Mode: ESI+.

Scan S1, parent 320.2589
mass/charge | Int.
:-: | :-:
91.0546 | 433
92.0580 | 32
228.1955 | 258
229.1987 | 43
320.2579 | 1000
Ion C20H34NO2+, likely [M]+ of C20H34NO2; structure open. Estimated probability 0.94. Eluted at 3.6 min.
Possible structures for C20H34NO2 [M]+ (probability): C[N+](C)(CCCCCCCCCCC(=O)O)Cc1ccccc1 (in silico) 21%; something else 79%
Peak formulas, by exact mass: m/z 320.2579 C20H34NO2+ precursor; m/z 228.1955 C13H26NO2+ (loss of C7H8); m/z 91.0546 C7H7+

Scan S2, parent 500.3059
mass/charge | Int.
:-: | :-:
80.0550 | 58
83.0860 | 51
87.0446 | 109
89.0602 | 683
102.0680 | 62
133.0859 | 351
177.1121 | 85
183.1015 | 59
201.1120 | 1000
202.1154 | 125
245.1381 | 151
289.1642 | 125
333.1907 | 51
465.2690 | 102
Ion C22H46NO11+, likely [M+NH4]+ of C22H42O11; structure open. Estimated probability 0.94. Eluted at 3.1 min.
Peak formulas, by exact mass: m/z 465.2690 C22H41O10+ (loss of H2O + NH3); m/z 245.1381 C12H21O5+; m/z 201.1120 C10H17O4+; m/z 183.1015 C10H15O3+; m/z 89.0602 C4H9O2+; m/z 87.0446 C4H7O2+; m/z 83.0860 C6H11+

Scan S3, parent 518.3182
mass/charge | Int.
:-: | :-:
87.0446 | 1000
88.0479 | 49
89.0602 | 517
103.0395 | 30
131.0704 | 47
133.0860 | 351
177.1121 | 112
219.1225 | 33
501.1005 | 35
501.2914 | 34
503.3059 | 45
Level 3: related to the [M+NH4]+ ion of undecaethylene glycol, OCCOCCOCCOCCOCCOCCOCCOCCOCCOCCOCCO, with -H2 (-2.0157 Da). So [M+NH4]+ of C22H44O12. The link is tentative. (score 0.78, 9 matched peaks). Eluted at 2.7 min.
Peak formulas, by exact mass: m/z 501.2914 C22H45O12+ (loss of NH3); m/z 219.1225 C10H19O5+; m/z 131.0704 C6H11O3+; m/z 89.0602 C4H9O2+; m/z 87.0446 C4H7O2+

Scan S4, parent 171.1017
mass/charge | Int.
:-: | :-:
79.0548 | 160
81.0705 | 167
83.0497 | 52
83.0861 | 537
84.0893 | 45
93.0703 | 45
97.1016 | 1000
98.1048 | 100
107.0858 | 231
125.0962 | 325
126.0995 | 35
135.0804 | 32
The ion is C9H15O3+. Estimated probability 1.00. Eluted at 2.8 min.
Peak formulas, by exact mass: m/z 125.0962 C8H13O+ (loss of CH2O2); m/z 107.0858 C8H11+ (loss of CH2O2 + H2O); m/z 97.1016 C7H13+ (loss of C2H2O3); m/z 93.0703 C7H9+ (loss of C2H6O3); m/z 83.0861 C6H11+ (loss of C3H4O3); m/z 83.0497 C5H7O+ (loss of C4H8O2); m/z 81.0705 C6H9+ (loss of C3H6O3); m/z 79.0548 C6H7+ (loss of C3H8O3)

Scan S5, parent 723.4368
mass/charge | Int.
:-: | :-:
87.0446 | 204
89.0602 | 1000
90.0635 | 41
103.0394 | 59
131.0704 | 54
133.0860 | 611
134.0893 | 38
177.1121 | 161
C32H66O17, seen as [M+H]+; assigned to HO-PEG16-OH, OCCOCCOCCOCCOCCOCCOCCOCCOCCOCCOCCOCCOCCOCCOCCOCCO. Likely class: Organooxygen compounds. Estimated probability 0.95. Eluted at 2.7 min.
Possible structures for C32H66O17 [M+H]+ (probability): HO-PEG16-OH, OCCOCCOCCOCCOCCOCCOCCOCCOCCOCCOCCOCCOCCOCCOCCOCCO 95%; something else 5%
Peak formulas, by exact mass: m/z 131.0704 C6H11O3+; m/z 103.0394 C4H7O3+; m/z 89.0602 C4H9O2+ from *CCOCCO; m/z 87.0446 C4H7O2+

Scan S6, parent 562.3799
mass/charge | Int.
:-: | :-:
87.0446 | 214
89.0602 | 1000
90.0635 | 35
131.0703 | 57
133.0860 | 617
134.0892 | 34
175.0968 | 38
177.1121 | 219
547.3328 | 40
Ion C25H56NO12+, likely [M+NH4]+ of C25H52O12; structure open. Estimated probability 0.97. Eluted at 2.9 min.
Possible structures for C25H52O12 [M+NH4]+ (probability): CC(C)OCCOCCOCCOCCOCCOCCOCCOCCOCCOCCOCCO 6%; CCOCCOCCOCCOCCOCCOCCOCCOCCOCCOCCOCCOC 5%; CC(COCCOCCOCCOCCOCCO)OCC(C)OCC(C)OCCOCCOCCO (in silico) 4%; something else 85%
Peak formulas, by exact mass: m/z 131.0703 C6H11O3+; m/z 89.0602 C4H9O2+; m/z 87.0446 C4H7O2+

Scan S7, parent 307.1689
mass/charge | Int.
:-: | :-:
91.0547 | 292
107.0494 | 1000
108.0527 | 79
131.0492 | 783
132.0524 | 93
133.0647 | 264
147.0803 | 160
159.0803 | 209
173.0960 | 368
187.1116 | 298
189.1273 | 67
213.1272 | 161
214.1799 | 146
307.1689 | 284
The ion is C21H23O2+. Estimated probability 0.98. Eluted at 3.3 min.
Peak formulas, by exact mass: m/z 307.1689 C21H23O2+ precursor; m/z 213.1272 C15H17O+ (loss of C6H6O); m/z 189.1273 C13H17O+ (loss of C8H6O); m/z 187.1116 C13H15O+ (loss of C8H8O); m/z 173.0960 C12H13O+ (loss of C9H10O); m/z 159.0803 C11H11O+ (loss of C10H12O); m/z 147.0803 C10H11O+ (loss of C11H12O); m/z 133.0647 C9H9O+ (loss of C12H14O); m/z 131.0492 C9H7O+ (loss of C12H16O); m/z 107.0494 C7H7O+; m/z 91.0547 C7H7+

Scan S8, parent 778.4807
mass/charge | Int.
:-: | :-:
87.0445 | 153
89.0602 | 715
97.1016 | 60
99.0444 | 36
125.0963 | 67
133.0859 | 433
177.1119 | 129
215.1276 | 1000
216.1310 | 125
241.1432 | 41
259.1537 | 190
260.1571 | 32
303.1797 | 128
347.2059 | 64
Ion C35H72NO17+, likely [M+NH4]+ of C35H68O17; structure open. Estimated probability 0.96. Eluted at 3.6 min.
Possible structures for C35H68O17 [M+NH4]+ (probability): O=C(O)CCCCCCCC(=O)OCCOCCOCCOCCOCCOCCOCCOCCOCCOCCOCCOCCOCCO (in silico) 22%; something else 78%
Peak formulas, by exact mass: m/z 347.2059 C17H31O7+; m/z 303.1797 C15H27O6+; m/z 259.1537 C13H23O5+; m/z 241.1432 C13H21O4+; m/z 215.1276 C11H19O4+; m/z 125.0963 C8H13O+; m/z 97.1016 C7H13+; m/z 89.0602 C4H9O2+; m/z 87.0445 C4H7O2+

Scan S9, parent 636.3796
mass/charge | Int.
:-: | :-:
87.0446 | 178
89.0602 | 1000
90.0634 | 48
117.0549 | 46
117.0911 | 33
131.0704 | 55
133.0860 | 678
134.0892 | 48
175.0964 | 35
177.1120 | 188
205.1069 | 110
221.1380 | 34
Ion C27H58NO15+, likely [M+NH4]+ of C27H54O15; structure open. Likely class: Carboxylic acids and derivatives. Estimated probability 0.98. Eluted at 2.8 min.
Possible structures for C27H54O15 [M+NH4]+ (probability): O=C(O)CCOCCOCCOCCOCCOCCOCCOCCOCCOCCOCCOCCOCCO 18%; COC(=O)COCCOCCOCCOCCOCCOCCOCCOCCOCCOCCOCCOCCO 13%; O=COCCOCCOCCOCCOCCOCCOCCOCCOCCOCCOCCOCCOCCO (in silico) 5%; something else 64%
Peak formulas, by exact mass: m/z 205.1069 C9H17O5+; m/z 131.0704 C6H11O3+; m/z 117.0549 C5H9O3+; m/z 89.0602 C4H9O2+; m/z 87.0446 C4H7O2+

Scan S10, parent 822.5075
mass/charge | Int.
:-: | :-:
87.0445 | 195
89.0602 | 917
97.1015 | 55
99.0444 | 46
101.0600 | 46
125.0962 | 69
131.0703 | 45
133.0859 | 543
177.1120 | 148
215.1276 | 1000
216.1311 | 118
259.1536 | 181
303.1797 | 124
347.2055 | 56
Ion C37H76NO18+, likely [M+NH4]+ of C37H72O18; structure open. Estimated probability 0.92. Eluted at 3.6 min.
Possible structures for C37H72O18 [M+NH4]+ (probability): O=C(O)CCCCCCCC(=O)OCCOCCOCCOCCOCCOCCOCCOCCOCCOCCOCCOCCOCCOCCO (in silico) 17%; something else 83%
Peak formulas, by exact mass: m/z 347.2055 C17H31O7+; m/z 303.1797 C15H27O6+; m/z 259.1536 C13H23O5+; m/z 215.1276 C11H19O4+; m/z 131.0703 C6H11O3+; m/z 125.0962 C8H13O+; m/z 101.0600 C5H9O2+; m/z 99.0444 C5H7O2+; m/z 97.1015 C7H13+; m/z 89.0602 C4H9O2+; m/z 87.0445 C4H7O2+

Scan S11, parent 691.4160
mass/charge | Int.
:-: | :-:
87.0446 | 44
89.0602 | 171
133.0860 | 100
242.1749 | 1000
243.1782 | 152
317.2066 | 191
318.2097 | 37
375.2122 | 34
Not annotated. Eluted at 3.2 min.

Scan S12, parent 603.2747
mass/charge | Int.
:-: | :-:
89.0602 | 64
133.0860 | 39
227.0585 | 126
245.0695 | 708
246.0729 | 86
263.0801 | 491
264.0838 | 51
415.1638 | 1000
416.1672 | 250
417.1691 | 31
No confident match or formula. Eluted at 2.8 min.

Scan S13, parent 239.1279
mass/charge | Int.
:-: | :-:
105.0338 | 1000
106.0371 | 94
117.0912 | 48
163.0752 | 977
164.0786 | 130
Ion C13H19O4+, likely [M+H]+ of C13H18O4; structure open. Likely class: Benzene and substituted derivatives. Estimated probability 0.97. Eluted at 3.8 min.
Peak formulas, by exact mass: m/z 163.0752 C10H11O2+ (loss of C3H8O2); m/z 117.0912 C6H13O2+ (loss of C7H6O2); m/z 105.0338 C7H5O+ (loss of C6H14O3)

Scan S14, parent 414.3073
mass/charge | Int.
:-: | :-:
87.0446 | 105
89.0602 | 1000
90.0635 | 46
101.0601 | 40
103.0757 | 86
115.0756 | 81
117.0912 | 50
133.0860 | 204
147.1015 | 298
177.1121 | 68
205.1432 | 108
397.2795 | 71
Ion C19H44NO8+, likely [M+NH4]+ of C19H40O8; structure open. Likely class: Organooxygen compounds. Estimated probability 0.92. Eluted at 3.0 min.
Peak formulas, by exact mass: m/z 397.2795 C19H41O8+ (loss of NH3); m/z 205.1432 C10H21O4+; m/z 147.1015 C7H15O3+; m/z 117.0912 C6H13O2+; m/z 115.0756 C6H11O2+; m/z 103.0757 C5H11O2+; m/z 101.0601 C5H9O2+; m/z 89.0602 C4H9O2+; m/z 87.0446 C4H7O2+

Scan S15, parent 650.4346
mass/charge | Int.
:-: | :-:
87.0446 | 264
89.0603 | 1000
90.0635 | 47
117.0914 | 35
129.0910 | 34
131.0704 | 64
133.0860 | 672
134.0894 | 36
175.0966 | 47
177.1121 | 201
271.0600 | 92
Ion C29H64NO14+, likely [M+NH4]+ of C29H60O14; structure open. Likely class: Organooxygen compounds. Estimated probability 0.91. Eluted at 3.0 min.
Peak formulas, by exact mass: m/z 175.0966 C8H15O4+; m/z 131.0704 C6H11O3+; m/z 89.0603 C4H9O2+; m/z 87.0446 C4H7O2+

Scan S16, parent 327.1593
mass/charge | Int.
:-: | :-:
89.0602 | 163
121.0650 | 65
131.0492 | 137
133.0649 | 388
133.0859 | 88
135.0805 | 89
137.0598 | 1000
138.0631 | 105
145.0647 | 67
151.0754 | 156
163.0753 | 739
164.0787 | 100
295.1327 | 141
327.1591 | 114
The ion is C20H23O4+. Estimated probability 1.00. Eluted at 2.7 min.
Peak formulas, by exact mass: m/z 327.1591 C20H23O4+ precursor; m/z 295.1327 C19H19O3+ (loss of CH4O); m/z 163.0753 C10H11O2+ (loss of C10H12O2); m/z 151.0754 C9H11O2+ (loss of C11H12O2); m/z 145.0647 C10H9O+ (loss of C10H14O3); m/z 137.0598 C8H9O2+ (loss of C12H14O2); m/z 135.0805 C9H11O+ (loss of C11H12O3); m/z 133.0649 C9H9O+ (loss of C11H14O3); m/z 131.0492 C9H7O+ (loss of C11H16O3); m/z 121.0650 C8H9O+

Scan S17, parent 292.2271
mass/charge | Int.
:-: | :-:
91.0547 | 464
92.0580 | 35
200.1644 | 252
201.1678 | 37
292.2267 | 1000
Ion C18H30NO2+, likely [M]+ of C18H30NO2; structure open. Estimated probability 0.95. Eluted at 3.0 min.
Possible structures for C18H30NO2 [M]+ (probability): C[N+](C)(CCCCCCCCC(=O)O)Cc1ccccc1 (in silico) 21%; something else 79%
Peak formulas, by exact mass: m/z 292.2267 C18H30NO2+ precursor; m/z 200.1644 C11H22NO2+ (loss of C7H8); m/z 91.0547 C7H7+

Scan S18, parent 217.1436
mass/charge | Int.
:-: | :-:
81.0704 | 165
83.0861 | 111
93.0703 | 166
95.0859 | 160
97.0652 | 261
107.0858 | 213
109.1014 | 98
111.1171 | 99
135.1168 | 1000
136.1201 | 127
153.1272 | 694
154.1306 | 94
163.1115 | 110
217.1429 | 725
The ion is C11H21O4+. Estimated probability 1.00. Eluted at 3.6 min.
Peak formulas, by exact mass: m/z 217.1429 C11H21O4+ precursor; m/z 163.1115 C11H15O+ (loss of 3 H2O); m/z 153.1272 C10H17O+ (loss of CH2O2 + H2O); m/z 135.1168 C10H15+ (loss of CH6O4); m/z 111.1171 C8H15+ (loss of C3H6O4); m/z 109.1014 C8H13+ (loss of C3H8O4); m/z 107.0858 C8H11+ (loss of C3H10O4); m/z 97.0652 C6H9O+ (loss of C5H12O3); m/z 95.0859 C7H11+ (loss of C4H10O4); m/z 93.0703 C7H9+ (loss of C4H12O4); m/z 83.0861 C6H11+ (loss of C5H10O4); m/z 81.0704 C6H9+ (loss of C5H12O4)

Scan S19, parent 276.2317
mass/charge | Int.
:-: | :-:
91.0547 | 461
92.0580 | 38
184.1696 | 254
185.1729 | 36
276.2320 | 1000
Ion C18H30NO+, likely [M]+ of C18H30NO; structure open. Estimated probability 0.95. Eluted at 3.2 min.
Possible structures for C18H30NO [M]+ (probability): CC(=O)CCCCCCC[N+](C)(C)Cc1ccccc1 (in silico) 21%; something else 79%
Peak formulas, by exact mass: m/z 276.2320 C18H30NO+ precursor; m/z 184.1696 C11H22NO+ (loss of C7H8); m/z 91.0547 C7H7+ (loss of C11H23NO)

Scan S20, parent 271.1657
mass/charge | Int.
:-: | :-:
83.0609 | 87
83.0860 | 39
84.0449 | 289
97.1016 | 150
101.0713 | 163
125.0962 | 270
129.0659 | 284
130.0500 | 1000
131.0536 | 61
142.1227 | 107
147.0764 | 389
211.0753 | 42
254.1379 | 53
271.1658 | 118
Ion C13H23N2O4+, likely [M+H]+ of C13H22N2O4; structure open. Likely class: Carboxylic acids and derivatives. Estimated probability 0.91. Eluted at 2.8 min.
Peak formulas, by exact mass: m/z 271.1658 C13H23N2O4+ precursor; m/z 254.1379 C13H20NO4+ (loss of NH3); m/z 147.0764 C5H11N2O3+ (loss of C8H12O); m/z 142.1227 C8H16NO+ (loss of C5H7NO3); m/z 130.0500 C5H8NO3+ (loss of C8H15NO); m/z 129.0659 C5H9N2O2+ (loss of C8H14O2); m/z 125.0962 C8H13O+ (loss of C5H10N2O3); m/z 101.0713 C4H9N2O+ (loss of C9H14O3); m/z 97.1016 C7H13+ (loss of C6H10N2O4); m/z 84.0449 C4H6NO+ (loss of C9H17NO3); m/z 83.0609 C4H7N2+ (loss of C9H16O4)

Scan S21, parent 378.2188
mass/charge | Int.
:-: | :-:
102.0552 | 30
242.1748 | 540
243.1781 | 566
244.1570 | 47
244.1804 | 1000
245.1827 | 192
Unknown. Eluted at 3.2 min.

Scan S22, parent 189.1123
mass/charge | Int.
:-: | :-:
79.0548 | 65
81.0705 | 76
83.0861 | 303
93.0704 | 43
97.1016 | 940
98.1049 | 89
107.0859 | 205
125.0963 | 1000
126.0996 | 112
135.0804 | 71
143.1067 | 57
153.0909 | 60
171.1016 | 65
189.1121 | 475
[M+H]+, C9H16O4, O=C(O)CCCCCCCC(=O)O, Azelaic acid [level 2] Lipid shorthand: FA 9:1;O2. Eluted at 2.8 min.
Peak formulas, by exact mass: m/z 189.1121 C9H17O4+ precursor; m/z 171.1016 C9H15O3+ (loss of H2O); m/z 153.0909 C9H13O2+ (loss of 2 H2O); m/z 143.1067 C8H15O2+ (loss of CH2O2); m/z 135.0804 C9H11O+ (loss of 3 H2O); m/z 125.0963 C8H13O+ (loss of CH2O2 + H2O); m/z 107.0859 C8H11+ (loss of CH6O4); m/z 97.1016 C7H13+ (loss of C2H4O4); m/z 93.0704 C7H9+ (loss of C2H8O4); m/z 83.0861 C6H11+ (loss of C3H6O4); m/z 81.0705 C6H9+ (loss of C3H8O4); m/z 79.0548 C6H7+ (loss of C3H10O4)

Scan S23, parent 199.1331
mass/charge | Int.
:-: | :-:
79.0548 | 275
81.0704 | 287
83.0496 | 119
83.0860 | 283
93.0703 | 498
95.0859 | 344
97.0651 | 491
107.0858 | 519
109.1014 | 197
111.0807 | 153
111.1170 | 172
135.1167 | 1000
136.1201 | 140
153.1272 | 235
The ion is C11H19O3+. Estimated probability 1.00. Eluted at 3.6 min.
Peak formulas, by exact mass: m/z 153.1272 C10H17O+ (loss of CH2O2); m/z 135.1167 C10H15+ (loss of CH2O2 + H2O); m/z 111.1170 C8H15+ (loss of C3H4O3); m/z 111.0807 C7H11O+ (loss of C4H8O2); m/z 109.1014 C8H13+ (loss of C3H6O3); m/z 107.0858 C8H11+ (loss of C3H8O3); m/z 97.0651 C6H9O+ (loss of C5H10O2); m/z 95.0859 C7H11+ (loss of C4H8O3); m/z 93.0703 C7H9+ (loss of C4H10O3); m/z 83.0860 C6H11+ (loss of C5H8O3); m/z 83.0496 C5H7O+ (loss of C6H12O2); m/z 81.0704 C6H9+ (loss of C5H10O3); m/z 79.0548 C6H7+ (loss of C5H12O3)

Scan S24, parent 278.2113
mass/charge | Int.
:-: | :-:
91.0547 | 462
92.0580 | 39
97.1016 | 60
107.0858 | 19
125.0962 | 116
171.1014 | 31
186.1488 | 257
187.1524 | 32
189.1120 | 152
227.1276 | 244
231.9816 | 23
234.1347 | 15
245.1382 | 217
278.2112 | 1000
Ion C17H28NO2+, likely [M]+ of C17H28NO2; structure open. Estimated probability 0.92. Eluted at 2.6 min.
Possible structures for C17H28NO2 [M]+ (probability): C[N+](C)(CCCCCCCC(=O)O)Cc1ccccc1 (in silico) 20%; something else 80%
Peak formulas, by exact mass: m/z 278.2112 C17H28NO2+ precursor; m/z 186.1488 C10H20NO2+ (loss of C7H8); m/z 125.0962 C8H13O+ (loss of C9H15NO); m/z 107.0858 C8H11+ (loss of C9H17NO2); m/z 97.1016 C7H13+ (loss of C10H15NO2); m/z 91.0547 C7H7+ (loss of C10H21NO2)

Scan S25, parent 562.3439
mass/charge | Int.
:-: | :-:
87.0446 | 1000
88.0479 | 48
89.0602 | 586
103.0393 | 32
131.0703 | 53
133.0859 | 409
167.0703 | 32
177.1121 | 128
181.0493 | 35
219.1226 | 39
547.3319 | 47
Ion C24H52NO13+, likely [M+NH4]+ of C24H48O13; structure open. Estimated probability 0.98. Eluted at 2.8 min.
Possible structures for C24H48O13 [M+NH4]+ (probability): CC(=O)OCCOCCOCCOCCOCCOCCOCCOCCOCCOCCOCCO (in silico) 22%; something else 78%
Peak formulas, by exact mass: m/z 131.0703 C6H11O3+; m/z 89.0602 C4H9O2+; m/z 87.0446 C4H7O2+

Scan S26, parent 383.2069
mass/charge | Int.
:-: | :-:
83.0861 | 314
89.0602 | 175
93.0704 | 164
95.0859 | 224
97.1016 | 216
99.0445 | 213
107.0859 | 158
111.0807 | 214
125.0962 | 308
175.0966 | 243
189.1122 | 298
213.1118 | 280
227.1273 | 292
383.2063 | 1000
Level 4: C20H31O7+. Eluted at 3.8 min.
Peak formulas, by exact mass: m/z 383.2063 C20H31O7+ precursor; m/z 227.1273 C12H19O4+ (loss of C8H12O3); m/z 213.1118 C11H17O4+ (loss of C9H14O3); m/z 189.1122 C9H17O4+ (loss of C11H14O3); m/z 175.0966 C8H15O4+; m/z 125.0962 C8H13O+; m/z 111.0807 C7H11O+; m/z 107.0859 C8H11+; m/z 99.0445 C5H7O2+; m/z 97.1016 C7H13+; m/z 95.0859 C7H11+; m/z 93.0704 C7H9+; m/z 89.0602 C4H9O2+; m/z 83.0861 C6H11+

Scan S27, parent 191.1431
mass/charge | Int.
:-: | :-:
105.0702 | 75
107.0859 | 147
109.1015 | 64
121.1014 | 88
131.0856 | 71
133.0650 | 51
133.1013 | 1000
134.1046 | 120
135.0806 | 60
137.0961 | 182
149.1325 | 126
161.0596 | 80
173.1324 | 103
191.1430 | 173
The ion is C13H19O+. Estimated probability 1.00. Eluted at 2.7 min.
Possible structures (probability): CC1=CC(=O)CC(C)(C)C1C=CC(C)O as [M+H-H2O]+ 4%; 4-(2,6,6-Trimethylcyclohexa-1,3-dienyl)but-3-en-2-one, CC(=O)C=CC1=C(C)C=CCC1(C)C as [M+H]+ 4%; CC(=O)C=CC1C(C)=CCC(O)C1(C)C as [M+H-H2O]+ 4%; Megastigmatrienone, C=CC=CC1C(C)=CC(=O)CC1(C)C as [M+H]+ 3%; something else 85%
Peak formulas, by exact mass: m/z 191.1430 C13H19O+ precursor; m/z 173.1324 C13H17+ (loss of H2O); m/z 149.1325 C11H17+ (loss of C2H2O); m/z 137.0961 C9H13O+ (loss of C4H6); m/z 135.0806 C9H11O+ (loss of C4H8); m/z 133.0650 C9H9O+ (loss of C4H10); m/z 131.0856 C10H11+ (loss of C3H8O); m/z 121.1014 C9H13+ (loss of C4H6O); m/z 109.1015 C8H13+ (loss of C5H6O); m/z 107.0859 C8H11+ (loss of C5H8O); m/z 105.0702 C8H9+ (loss of C5H10O)

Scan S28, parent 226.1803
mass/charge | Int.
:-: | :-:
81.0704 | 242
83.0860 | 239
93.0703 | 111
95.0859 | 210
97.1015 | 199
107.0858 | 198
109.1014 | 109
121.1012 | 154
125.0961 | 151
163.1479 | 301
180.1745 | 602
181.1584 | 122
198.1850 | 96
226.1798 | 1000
Level 3: related to the [M+H-H2O]+ ion of Brassylic acid, O=C(O)CCCCCCCCCCCC(=O)O, with +HN -O (-0.9840 Da). Ion formula C13H24NO2+. Most simply O replaced by NH (such as acid to amide), position undetermined. The formula is firmer than the structure. Eluted at 3.8 min.
Peak formulas, by exact mass: m/z 226.1798 C13H24NO2+ precursor; m/z 181.1584 C12H21O+ (loss of CH3NO); m/z 180.1745 C12H22N+ (loss of CH2O2); m/z 163.1479 C12H19+ (loss of CH5NO2); m/z 125.0961 C8H13O+ (loss of C5H11NO); m/z 121.1012 C9H13+ (loss of C4H11NO2); m/z 109.1014 C8H13+ (loss of C5H11NO2); m/z 107.0858 C8H11+ (loss of C5H13NO2); m/z 97.1015 C7H13+ (loss of C6H11NO2); m/z 95.0859 C7H11+ (loss of C6H13NO2); m/z 93.0703 C7H9+ (loss of C6H15NO2); m/z 83.0860 C6H11+ (loss of C7H13NO2); m/z 81.0704 C6H9+ (loss of C7H15NO2)

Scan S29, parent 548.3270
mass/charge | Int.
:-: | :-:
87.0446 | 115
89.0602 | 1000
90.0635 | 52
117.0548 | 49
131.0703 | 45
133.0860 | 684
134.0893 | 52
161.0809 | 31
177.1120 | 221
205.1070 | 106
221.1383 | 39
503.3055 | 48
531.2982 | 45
Ion C23H50NO13+, likely [M+NH4]+ of C23H46O13; structure open. Estimated probability 0.99. Eluted at 2.6 min.
Possible structures for C23H46O13 [M+NH4]+ (probability): O=C(O)CCOCCOCCOCCOCCOCCOCCOCCOCCOCCOCCO 20%; COC(=O)COCCOCCOCCOCCOCCOCCOCCOCCOCCOCCO 12%; O=COCCOCCOCCOCCOCCOCCOCCOCCOCCOCCOCCO (in silico) 11%; something else 57%
Peak formulas, by exact mass: m/z 503.3055 C22H47O12+ (loss of CH3NO); m/z 205.1070 C9H17O5+; m/z 131.0703 C6H11O3+; m/z 117.0548 C5H9O3+; m/z 89.0602 C4H9O2+; m/z 87.0446 C4H7O2+

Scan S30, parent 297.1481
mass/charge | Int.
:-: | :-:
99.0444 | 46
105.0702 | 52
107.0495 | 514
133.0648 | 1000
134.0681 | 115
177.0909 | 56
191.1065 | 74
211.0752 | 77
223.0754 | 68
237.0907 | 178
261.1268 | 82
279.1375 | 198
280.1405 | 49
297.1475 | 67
The ion is C19H21O3+. Estimated probability 1.00. Eluted at 2.9 min.
Peak formulas, by exact mass: m/z 297.1475 C19H21O3+ precursor; m/z 279.1375 C19H19O2+ (loss of H2O); m/z 261.1268 C19H17O+ (loss of 2 H2O); m/z 237.0907 C16H13O2+ (loss of C3H8O); m/z 223.0754 C15H11O2+ (loss of C4H10O); m/z 211.0752 C14H11O2+ (loss of C5H10O); m/z 191.1065 C12H15O2+ (loss of C7H6O); m/z 177.0909 C11H13O2+ (loss of C8H8O); m/z 133.0648 C9H9O+ (loss of C10H12O2); m/z 107.0495 C7H7O+ (loss of C12H14O2); m/z 105.0702 C8H9+ (loss of C11H12O3); m/z 99.0444 C5H7O2+ (loss of C14H14O)

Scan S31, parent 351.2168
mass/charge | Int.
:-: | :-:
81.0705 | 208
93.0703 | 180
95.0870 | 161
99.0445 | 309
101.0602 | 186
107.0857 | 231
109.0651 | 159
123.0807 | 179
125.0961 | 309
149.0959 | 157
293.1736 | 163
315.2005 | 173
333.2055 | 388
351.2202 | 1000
Unassigned. Eluted at 3.7 min.

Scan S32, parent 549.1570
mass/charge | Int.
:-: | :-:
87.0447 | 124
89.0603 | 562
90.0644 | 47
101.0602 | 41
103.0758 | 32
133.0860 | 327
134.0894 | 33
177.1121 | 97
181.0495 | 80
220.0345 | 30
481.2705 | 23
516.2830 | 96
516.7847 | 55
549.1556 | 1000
Ion C24H30NaO13+, likely [M+Na]+ of C24H30O13; structure open. Estimated probability 0.94. Eluted at 2.9 min.
Peak formulas, by exact mass: m/z 549.1556 C24H30NaO13+ precursor; m/z 181.0495 C9H9O4+; m/z 103.0758 C5H11O2+; m/z 101.0602 C5H9O2+; m/z 89.0603 C4H9O2+; m/z 87.0447 C4H7O2+

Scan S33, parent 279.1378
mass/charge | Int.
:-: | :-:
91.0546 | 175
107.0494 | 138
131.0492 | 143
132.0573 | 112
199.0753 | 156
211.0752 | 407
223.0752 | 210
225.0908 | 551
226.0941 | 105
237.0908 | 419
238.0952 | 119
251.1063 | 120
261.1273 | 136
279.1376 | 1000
The ion is C19H19O2+. Estimated probability 1.00. Eluted at 3.0 min.
Peak formulas, by exact mass: m/z 279.1376 C19H19O2+ precursor; m/z 261.1273 C19H17O+ (loss of H2O); m/z 251.1063 C17H15O2+ (loss of C2H4); m/z 237.0908 C16H13O2+ (loss of C3H6); m/z 225.0908 C15H13O2+ (loss of C4H6); m/z 223.0752 C15H11O2+ (loss of C4H8); m/z 211.0752 C14H11O2+ (loss of C5H8); m/z 199.0753 C13H11O2+ (loss of C6H8); m/z 132.0573 C9H8O+•; m/z 131.0492 C9H7O+ (loss of C10H12O); m/z 107.0494 C7H7O+ (loss of C12H12O); m/z 91.0546 C7H7+ (loss of C12H12O2)

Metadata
Species: Homo sapiens
Acquired on: Q Exactive
Preparation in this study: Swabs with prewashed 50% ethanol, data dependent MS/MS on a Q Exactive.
Extract: 50% ethanol swab
Material: skin or object surface swab
Title: MS Group 4 Person 4.1 through 4.4
MassIVE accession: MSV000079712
